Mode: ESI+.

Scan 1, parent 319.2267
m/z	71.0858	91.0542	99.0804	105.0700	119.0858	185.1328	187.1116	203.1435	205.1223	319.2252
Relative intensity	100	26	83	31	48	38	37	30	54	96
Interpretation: Composition C20H31O3+; not identified further. Observed at 6.6 min.
Peaks:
  71.0858 C5H11+
  91.0542 C7H7+
  99.0804 C6H11O+
  105.0700 C8H9+
  119.0858 C9H11+
  185.1328 C14H17+
  187.1116 C13H15O+
  203.1435 C14H19O+
  205.1223 C13H17O2+
  319.2252 C20H31O3+ precursor

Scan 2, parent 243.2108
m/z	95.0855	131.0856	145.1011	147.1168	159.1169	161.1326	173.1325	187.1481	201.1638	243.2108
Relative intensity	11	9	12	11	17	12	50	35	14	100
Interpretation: Composition C18H27+; not identified further. Observed at 6.8 min.
Peaks:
  95.0855 C7H11+
  131.0856 C10H11+
  145.1011 C11H13+
  147.1168 C11H15+
  159.1169 C12H15+
  161.1326 C12H17+
  173.1325 C13H17+
  187.1481 C14H19+
  201.1638 C15H21+
  243.2108 C18H27+ precursor

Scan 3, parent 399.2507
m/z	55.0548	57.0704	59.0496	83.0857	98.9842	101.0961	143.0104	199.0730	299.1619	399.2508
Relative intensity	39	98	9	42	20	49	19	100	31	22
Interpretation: Tri(butoxyethyl)phosphate, CCCCOCCOP(=O)(OCCOCCCC)OCCOCCCC; C18H39O7P, [M+H]+. No standard was run. Observed at 6.5 min.
Peaks:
  55.0548 C4H7+
  57.0704 C4H9+
  59.0496 C3H7O+
  83.0857 C6H11+
  98.9842 H4O4P+
  101.0961 C6H13O+
  143.0104 C2H8O5P+
  199.0730 C6H16O5P+
  299.1619 C12H28O6P+
  399.2508 C18H40O7P+ precursor
Ranked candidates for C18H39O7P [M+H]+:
  Tri(butoxyethyl)phosphate, CCCCOCCOP(=O)(OCCOCCCC)OCCOCCCC 0.97
  none of these 0.03

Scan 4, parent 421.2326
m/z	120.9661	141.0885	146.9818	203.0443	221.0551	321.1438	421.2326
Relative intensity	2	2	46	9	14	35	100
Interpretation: Likely formula C18H39O7P ([M+Na]+, ion C18H39NaO7P+). Observed at 6.6 min.
Peaks:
  141.0885 C6H14NaO2+
  146.9818 C2H5NaO4P+
  203.0443 C6H13NaO4P+
  221.0551 C6H15NaO5P+
  321.1438 C12H27NaO6P+
  421.2326 C18H39NaO7P+ precursor
Ranked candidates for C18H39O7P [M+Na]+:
  Tri(butoxyethyl)phosphate, CCCCOCCOP(=O)(OCCOCCCC)OCCOCCCC 0.17
  none of these 0.83

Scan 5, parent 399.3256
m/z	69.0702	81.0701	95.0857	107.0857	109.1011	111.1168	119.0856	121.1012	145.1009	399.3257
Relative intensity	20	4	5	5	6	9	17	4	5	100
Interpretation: Composition C27H43O2+; not identified further. Observed at 6.3 min.
Peaks:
  69.0702 C5H9+
  81.0701 C6H9+
  95.0857 C7H11+
  107.0857 C8H11+
  109.1011 C8H13+
  111.1168 C8H15+
  119.0856 C9H11+
  121.1012 C9H13+
  145.1009 C11H13+
  399.3257 C27H43O2+ precursor

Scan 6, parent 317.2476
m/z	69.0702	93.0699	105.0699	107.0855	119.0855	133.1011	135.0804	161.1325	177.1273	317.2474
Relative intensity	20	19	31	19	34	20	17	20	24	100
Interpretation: Composition C21H33O2+; not identified further. Observed at 6.7 min.
Peaks:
  69.0702 C5H9+
  93.0699 C7H9+
  105.0699 C8H9+
  107.0855 C8H11+
  119.0855 C9H11+
  133.1011 C10H13+
  135.0804 C9H11O+
  161.1325 C12H17+
  177.1273 C12H17O+
  317.2474 C21H33O2+ precursor

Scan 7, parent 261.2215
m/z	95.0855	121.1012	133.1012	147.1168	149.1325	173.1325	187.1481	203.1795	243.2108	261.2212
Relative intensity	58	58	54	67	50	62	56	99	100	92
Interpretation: Composition C18H29O+; not identified further. Observed at 6.8 min.
Peaks:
  95.0855 C7H11+
  121.1012 C9H13+
  133.1012 C10H13+
  147.1168 C11H15+
  149.1325 C11H17+
  173.1325 C13H17+
  187.1481 C14H19+
  203.1795 C15H23+
  243.2108 C18H27+
  261.2212 C18H29O+ precursor

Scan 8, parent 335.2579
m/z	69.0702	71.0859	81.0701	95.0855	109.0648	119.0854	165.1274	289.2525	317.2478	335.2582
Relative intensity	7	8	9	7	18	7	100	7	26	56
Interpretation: Composition C21H35O3+; not identified further. Observed at 6.7 min.
Peaks:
  69.0702 C5H9+
  71.0859 C5H11+
  81.0701 C6H9+
  95.0855 C7H11+
  109.0648 C7H9O+
  119.0854 C9H11+
  165.1274 C11H17O+
  289.2525 C20H33O+
  317.2478 C21H33O2+
  335.2582 C21H35O3+ precursor

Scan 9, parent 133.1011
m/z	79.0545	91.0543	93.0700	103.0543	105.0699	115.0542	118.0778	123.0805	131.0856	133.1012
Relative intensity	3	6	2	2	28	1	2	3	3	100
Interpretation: Composition C10H13+; not identified further. Observed at 6.3 min.
Peaks:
  79.0545 C6H7+
  91.0543 C7H7+
  93.0700 C7H9+
  103.0543 C8H7+
  105.0699 C8H9+
  133.1012 C10H13+ precursor

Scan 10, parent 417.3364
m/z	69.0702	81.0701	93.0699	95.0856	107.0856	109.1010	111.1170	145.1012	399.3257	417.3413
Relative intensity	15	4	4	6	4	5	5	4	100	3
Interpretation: Likely formula C27H44O3 ([M+H]+, ion C27H45O3+). Observed at 6.3 min.
Peaks:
  69.0702 C5H9+
  81.0701 C6H9+
  95.0856 C7H11+
  109.1010 C8H13+
  111.1170 C8H15+
  399.3257 C27H43O2+
  417.3413 C27H45O3+ precursor
Ranked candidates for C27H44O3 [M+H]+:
  7-keto-25-hydroxycholesterol, CC(CCCC(C)(C)O)C1CCC2C3C(=O)C=C4CC(O)CCC4(C)C3CCC12C 0.18
  CC(C)CCCC(C)C1CCC2C3=CC(=O)C4CC(O)C(O)CC4(C)C3CCC21C 0.11
  5-hydroxy-5a-cholestane-3,6-dione, CC(C)CCCC(C)C1CCC2C3CC(=O)C4(O)CC(=O)CCC4(C)C3CCC12C 0.05
  CC(C)C(O)CCC(C)C1CC(=O)C2=C3CCC4CC(O)CCC4(C)C3CCC21C 0.05
  CC(CCCC(C)(C)O)C1CC(=O)C2=C3CCC4CC(O)CCC4(C)C3CCC21C 0.04
  none of these 0.57

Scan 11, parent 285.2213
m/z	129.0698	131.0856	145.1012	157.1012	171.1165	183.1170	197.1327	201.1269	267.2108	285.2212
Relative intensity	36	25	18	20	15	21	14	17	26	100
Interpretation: Composition C20H29O+; not identified further. Observed at 6.4 min.
Peaks:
  129.0698 C10H9+
  131.0856 C10H11+
  145.1012 C11H13+
  157.1012 C12H13+
  171.1165 C13H15+
  183.1170 C14H15+
  197.1327 C15H17+
  201.1269 C14H17O+
  267.2108 C20H27+
  285.2212 C20H29O+ precursor

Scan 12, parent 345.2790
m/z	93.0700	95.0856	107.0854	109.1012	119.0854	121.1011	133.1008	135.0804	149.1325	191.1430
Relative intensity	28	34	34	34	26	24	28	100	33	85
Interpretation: Composition C23H37O2+; not identified further. Observed at 6.6 min.
Peaks:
  93.0700 C7H9+
  95.0856 C7H11+
  107.0854 C8H11+
  109.1012 C8H13+
  119.0854 C9H11+
  121.1011 C9H13+
  133.1008 C10H13+
  135.0804 C9H11O+
  149.1325 C11H17+
  191.1430 C13H19O+
Ranked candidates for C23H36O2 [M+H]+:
  Becocalcidiol, C=C1C(O)CC(=CC=C2CCCC3(C)C2CCC3C(C)CC)CC1O 0.41
  2,6,10,14-tetramethyl-18-oxononadeca-2,6,10,14-tetraenal, CC(=O)CCC=C(C)CCC=C(C)CCC=C(C)CCC=C(C)C=O 0.03
  none of these 0.56

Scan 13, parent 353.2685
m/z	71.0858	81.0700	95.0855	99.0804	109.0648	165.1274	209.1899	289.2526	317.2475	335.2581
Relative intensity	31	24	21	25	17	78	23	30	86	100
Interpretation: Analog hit: FA 18:2;O | [M+H]+ | delta +56.0262 | +C3H4O. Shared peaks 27, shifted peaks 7. Likely C21H36O4, observed as [M+H]+. The formula is firmer than the structure. Observed at 6.8 min.
Peaks:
  71.0858 C5H11+
  81.0700 C6H9+
  95.0855 C7H11+
  99.0804 C6H11O+
  165.1274 C11H17O+
  289.2526 C20H33O+
  317.2475 C21H33O2+
  335.2581 C21H35O3+

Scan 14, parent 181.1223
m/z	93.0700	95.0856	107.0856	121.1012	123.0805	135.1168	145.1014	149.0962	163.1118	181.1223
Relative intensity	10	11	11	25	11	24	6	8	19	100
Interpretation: Composition C11H17O2+; not identified further. Observed at 6.6 min.
Peaks:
  93.0700 C7H9+
  95.0856 C7H11+
  107.0856 C8H11+
  121.1012 C9H13+
  123.0805 C8H11O+
  135.1168 C10H15+
  145.1014 C11H13+
  149.0962 C10H13O+
  163.1118 C11H15O+
  181.1223 C11H17O2+ precursor

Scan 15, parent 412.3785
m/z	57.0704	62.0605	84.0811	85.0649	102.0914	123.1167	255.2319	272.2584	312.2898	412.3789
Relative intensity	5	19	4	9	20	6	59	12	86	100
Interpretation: Likely formula C25H49NO3 ([M+H]+, ion C25H50NO3+). Observed at 6.5 min.
Peaks:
  57.0704 C4H9+
  62.0605 C2H8NO+
  84.0811 C5H10N+
  85.0649 C5H9O+
  102.0914 C5H12NO+
  123.1167 C9H15+
  255.2319 C16H31O2+
  272.2584 C16H34NO2+
  312.2898 C19H38NO2+
  412.3789 C25H50NO3+ precursor
Ranked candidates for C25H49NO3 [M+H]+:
  CCCCCCCCCCCCCC(=O)OCCN1C(C)(C)CC(O)CC1(C)C (in silico) 0.18
  none of these 0.82

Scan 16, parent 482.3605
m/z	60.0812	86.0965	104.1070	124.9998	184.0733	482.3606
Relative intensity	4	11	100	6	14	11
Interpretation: LPC O-16:0, C24H52NO6P, [M+H]+ (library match). The spectrum gives chain length, not branching or attachment site. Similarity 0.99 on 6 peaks. Observed at 6.4 min.
Peaks:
  60.0812 C3H10N+
  86.0965 C5H12N+
  104.1070 C5H14NO+
  124.9998 C2H6O4P+
  184.0733 C5H15NO4P+
  482.3606 C24H53NO6P+ precursor

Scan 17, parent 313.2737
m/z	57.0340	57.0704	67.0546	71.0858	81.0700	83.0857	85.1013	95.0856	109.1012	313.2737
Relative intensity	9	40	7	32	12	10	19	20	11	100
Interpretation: Composition C19H37O3+; not identified further. Observed at 6.3 min.
Peaks:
  57.0340 C3H5O+
  57.0704 C4H9+
  67.0546 C5H7+
  71.0858 C5H11+
  81.0700 C6H9+
  83.0857 C6H11+
  85.1013 C6H13+
  95.0856 C7H11+
  109.1012 C8H13+
  313.2737 C19H37O3+ precursor

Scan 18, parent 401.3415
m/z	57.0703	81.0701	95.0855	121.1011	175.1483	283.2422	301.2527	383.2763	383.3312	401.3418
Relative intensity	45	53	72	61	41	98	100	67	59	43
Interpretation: Composition C27H45O2+; not identified further. Observed at 6.7 min.
Peaks:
  57.0703 C4H9+
  81.0701 C6H9+
  95.0855 C7H11+
  121.1011 C9H13+
  175.1483 C13H19+
  283.2422 C21H31+
  301.2527 C21H33O+
  383.3312 C27H43O+
  401.3418 C27H45O2+ precursor
Ranked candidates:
  CC(C)CC(=O)CC(C)C1CCC2C3CCC4C(O)C(O)CCC4(C)C3CCC12C as [M+H-H2O]+ 0.17
  CC(C)CC(=O)CC(C)C1CCC2C3CCC4CC(=O)CCC4(C)C3CCC12C as [M+H]+ (in silico) 0.10
  none of these 0.73

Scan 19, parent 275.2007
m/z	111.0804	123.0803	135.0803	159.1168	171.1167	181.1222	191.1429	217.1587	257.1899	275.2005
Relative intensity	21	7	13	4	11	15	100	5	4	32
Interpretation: Composition C18H27O2+; not identified further. Observed at 6.6 min.
Peaks:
  111.0804 C7H11O+
  123.0803 C8H11O+
  135.0803 C9H11O+
  159.1168 C12H15+
  171.1167 C13H15+
  181.1222 C11H17O2+
  191.1429 C13H19O+
  217.1587 C15H21O+
  257.1899 C18H25O+
  275.2005 C18H27O2+ precursor

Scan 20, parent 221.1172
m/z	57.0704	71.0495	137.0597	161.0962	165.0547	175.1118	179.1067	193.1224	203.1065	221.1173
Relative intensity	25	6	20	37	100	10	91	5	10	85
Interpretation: Likely formula C13H16O3 ([M+H]+, ion C13H17O3+). Observed at 6.4 min.
Peaks:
  57.0704 C4H9+
  71.0495 C4H7O+
  137.0597 C8H9O2+
  161.0962 C11H13O+
  165.0547 C9H9O3+
  175.1118 C12H15O+
  179.1067 C11H15O2+
  193.1224 C12H17O2+
  203.1065 C13H15O2+
  221.1173 C13H17O3+ precursor

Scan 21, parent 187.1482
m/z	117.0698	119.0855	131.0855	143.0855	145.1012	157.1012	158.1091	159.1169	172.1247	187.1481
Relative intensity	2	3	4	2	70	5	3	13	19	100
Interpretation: Composition C14H19+; not identified further. Observed at 6.2 min.
Peaks:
  131.0855 C10H11+
  145.1012 C11H13+
  157.1012 C12H13+
  159.1169 C12H15+
  172.1247 C13H16+•
  187.1481 C14H19+ precursor

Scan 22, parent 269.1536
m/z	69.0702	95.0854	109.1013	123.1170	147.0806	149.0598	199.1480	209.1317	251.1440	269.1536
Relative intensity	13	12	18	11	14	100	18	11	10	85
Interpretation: Composition C18H21O2+; not identified further. Observed at 6.6 min.
Peaks:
  69.0702 C5H9+
  95.0854 C7H11+
  109.1013 C8H13+
  123.1170 C9H15+
  147.0806 C10H11O+
  149.0598 C9H9O2+
  199.1480 C15H19+
  209.1317 C16H17+
  251.1440 C18H19O+
  269.1536 C18H21O2+ precursor

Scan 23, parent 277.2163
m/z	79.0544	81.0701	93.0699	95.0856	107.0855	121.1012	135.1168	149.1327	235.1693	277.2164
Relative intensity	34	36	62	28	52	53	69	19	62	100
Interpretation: Composition C18H29O2+; not identified further. Observed at 6.5 min.
Peaks:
  79.0544 C6H7+
  81.0701 C6H9+
  93.0699 C7H9+
  95.0856 C7H11+
  107.0855 C8H11+
  121.1012 C9H13+
  135.1168 C10H15+
  149.1327 C11H17+
  235.1693 C15H23O2+
  277.2164 C18H29O2+ precursor

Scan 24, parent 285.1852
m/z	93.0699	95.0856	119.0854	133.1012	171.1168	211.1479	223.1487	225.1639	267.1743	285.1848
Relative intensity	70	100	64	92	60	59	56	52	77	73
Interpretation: Composition C19H25O2+; not identified further. Observed at 6.5 min.
Peaks:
  93.0699 C7H9+
  95.0856 C7H11+
  119.0854 C9H11+
  133.1012 C10H13+
  171.1168 C13H15+
  211.1479 C16H19+
  223.1487 C17H19+
  225.1639 C17H21+
  267.1743 C19H23O+
  285.1848 C19H25O2+ precursor

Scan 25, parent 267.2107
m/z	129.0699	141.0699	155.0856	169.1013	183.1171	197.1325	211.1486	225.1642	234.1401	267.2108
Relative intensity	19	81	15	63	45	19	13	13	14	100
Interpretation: Composition C20H27+; not identified further. Observed at 6.5 min.
Peaks:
  129.0699 C10H9+
  141.0699 C11H9+
  155.0856 C12H11+
  169.1013 C13H13+
  183.1171 C14H15+
  197.1325 C15H17+
  211.1486 C16H19+
  225.1642 C17H21+
  267.2108 C20H27+ precursor

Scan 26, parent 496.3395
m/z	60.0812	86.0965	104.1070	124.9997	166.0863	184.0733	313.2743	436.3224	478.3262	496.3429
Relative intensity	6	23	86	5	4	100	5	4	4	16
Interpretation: Level 3: LPC 16:0 | C24H50NO7P | [M+H]+. Observed at 6.3 min.
Peaks:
  60.0812 C3H10N+
  86.0965 C5H12N+
  104.1070 C5H14NO+
  124.9997 C2H6O4P+
  184.0733 C5H15NO4P+
  313.2743 C19H37O3+
  496.3429 C24H51NO7P+ precursor

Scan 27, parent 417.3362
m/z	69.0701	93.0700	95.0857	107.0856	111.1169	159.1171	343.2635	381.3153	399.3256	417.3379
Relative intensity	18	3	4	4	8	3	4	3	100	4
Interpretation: Composition C27H45O3+; not identified further. Class: Steroids and steroid derivatives. Observed at 6.6 min.
Peaks:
  69.0701 C5H9+
  111.1169 C8H15+
  399.3256 C27H43O2+
  417.3379 C27H45O3+ precursor

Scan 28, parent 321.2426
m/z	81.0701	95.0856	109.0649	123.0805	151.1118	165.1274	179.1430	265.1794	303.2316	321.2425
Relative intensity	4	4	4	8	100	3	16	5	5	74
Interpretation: Composition C20H33O3+; not identified further. Observed at 6.4 min.
Peaks:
  123.0805 C8H11O+
  151.1118 C10H15O+
  179.1430 C12H19O+
  265.1794 C16H25O3+
  303.2316 C20H31O2+
  321.2425 C20H33O3+ precursor

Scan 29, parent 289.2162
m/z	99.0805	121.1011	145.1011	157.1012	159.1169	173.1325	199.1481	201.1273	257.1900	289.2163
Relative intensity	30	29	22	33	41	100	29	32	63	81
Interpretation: Composition C19H29O2+; not identified further. Observed at 6.6 min.
Peaks:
  99.0805 C6H11O+
  121.1011 C9H13+
  145.1011 C11H13+
  157.1012 C12H13+
  159.1169 C12H15+
  173.1325 C13H17+
  199.1481 C15H19+
  201.1273 C14H17O+
  257.1900 C18H25O+
  289.2163 C19H29O2+ precursor

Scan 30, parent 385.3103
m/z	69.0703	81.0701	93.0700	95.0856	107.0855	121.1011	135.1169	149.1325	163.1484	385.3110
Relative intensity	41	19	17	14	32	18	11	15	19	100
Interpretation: Composition C26H41O2+; not identified further. Observed at 6.5 min.
Peaks:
  69.0703 C5H9+
  81.0701 C6H9+
  93.0700 C7H9+
  95.0856 C7H11+
  107.0855 C8H11+
  121.1011 C9H13+
  135.1169 C10H15+
  149.1325 C11H17+
  163.1484 C12H19+
  385.3110 C26H41O2+ precursor

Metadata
Source given for the study: environmental samples
MS platform: Q Exactive
Preparation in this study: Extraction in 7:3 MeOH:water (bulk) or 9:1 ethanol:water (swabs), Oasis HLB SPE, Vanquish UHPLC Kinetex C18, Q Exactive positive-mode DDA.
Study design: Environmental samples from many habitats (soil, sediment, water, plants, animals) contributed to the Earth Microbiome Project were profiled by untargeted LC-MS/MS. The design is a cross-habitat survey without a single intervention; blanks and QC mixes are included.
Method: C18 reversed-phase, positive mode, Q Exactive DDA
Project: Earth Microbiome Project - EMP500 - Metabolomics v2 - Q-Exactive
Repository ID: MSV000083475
